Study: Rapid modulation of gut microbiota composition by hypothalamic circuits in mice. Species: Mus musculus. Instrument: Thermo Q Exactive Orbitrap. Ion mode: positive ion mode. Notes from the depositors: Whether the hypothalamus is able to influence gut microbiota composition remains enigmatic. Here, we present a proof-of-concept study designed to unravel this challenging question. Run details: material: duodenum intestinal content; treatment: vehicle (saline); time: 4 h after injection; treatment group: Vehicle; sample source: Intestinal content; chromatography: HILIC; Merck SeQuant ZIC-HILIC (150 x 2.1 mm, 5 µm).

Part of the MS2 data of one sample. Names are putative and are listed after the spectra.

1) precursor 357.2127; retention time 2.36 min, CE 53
strong (>30%): 58.065 [C3H8N+] 84.081 [C5H10N+] 110.060 [C6H8NO+] 127.087 [C6H11N2O+] 357.213 [C16H29N4O5+ precursor]
medium (5-30%): 53.003 [C3HO+] 55.055 [C4H7+] 57.070 [C4H9+] 68.050 [C4H6N+] 69.070 [C5H9+] 70.065 [C4H8N+] 72.081 [C4H10N+] 82.065 [C5H8N+] 84.045 [C4H6NO+] 86.097 [C5H12N+] 90.055 [C3H8NO2+] 96.045 [C5H6NO+] 109.076 [C6H9N2+] 112.112 [C7H14N+] 124.040 [C6H6NO2+] 155.082 [C7H11N2O2+] 169.134 [C9H17N2O+] 181.097 [C9H13N2O2+] 226.122 [C13H14N4+•] 268.166 [C13H22N3O3+ (C3H7NO2 lost)] 340.187 [C16H26N3O5+ (NH3 lost)]
weak (<5%): 219.758 355.369
2) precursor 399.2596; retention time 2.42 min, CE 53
strong (>30%): 96.081 [C6H10N+] 124.076 [C7H10NO+] 399.260 [C19H35N4O5+ precursor]
medium (5-30%): 55.055 [C4H7+] 56.050 [C3H6N+] 58.065 [C3H8N+] 70.065 [C4H8N+] 72.081 [C4H10N+] 79.054 [C6H7+] 81.057 81.070 [C6H9+] 82.065 [C5H8N+] 84.045 [C4H6NO+] 84.081 [C5H10N+] 86.096 [C5H12N+] 126.128 [C8H16N+] 141.102 [C7H13N2O+] 152.071 [C8H10NO2+] 237.160 [C13H21N2O2+] 382.233 [C19H32N3O5+ (NH3 lost)]
weak (<5%): 69.070 [C5H9+] 80.050 [C5H6N+] 83.049 [C5H7O+] 94.065 [C6H8N+] 112.112 [C7H14N+] 169.097 [C8H13N2O2+]
3) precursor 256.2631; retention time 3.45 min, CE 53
strong (>30%): 58.065 [C3H8N+] 215.256 256.263 [C16H34NO+ precursor]
medium (5-30%): 56.050 [C3H6N+] 57.070 [C4H9+] 72.081 [C4H10N+] 84.081 [C5H10N+] 92.003 141.834 209.120 214.254 [C14H32N+ (C2H2O lost)]
weak (<5%): 68.077
4) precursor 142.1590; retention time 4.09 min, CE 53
strong (>30%): 142.159 [C9H20N+ precursor]
medium (5-30%): 72.081 [C4H10N+ (C5H10 lost)] 101.079
weak (<5%): 84.909
5) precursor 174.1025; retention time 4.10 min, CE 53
strong (>30%): 95.060 [C5H7N2+ (C5H5N lost)] 174.103 [C10H12N3+ precursor]
medium (5-30%): 68.050 [C4H6N+] 78.017 80.050 [C5H6N+ (C5H6N2 lost)] 81.045 [C4H5N2+ (C6H7N lost)] 91.054 [C7H7+ (C3H5N3 lost)] 117.057 [C8H7N+•] 144.081

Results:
1 (357.2127): Level 4: C16H28N4O5 | [M+H]+.
2 (399.2596): Ion C19H35N4O5+; neutral C19H34N4O5, RDBE 5; structure open.
3 (256.2631): Ion formula C16H34NO+; adduct and structure open. Estimated probability 0.91.
4 (142.1590): Ion formula C9H20N+; adduct and structure open. Estimated probability 0.99.
5 (174.1025): Ion formula C10H12N3+; adduct and structure open.
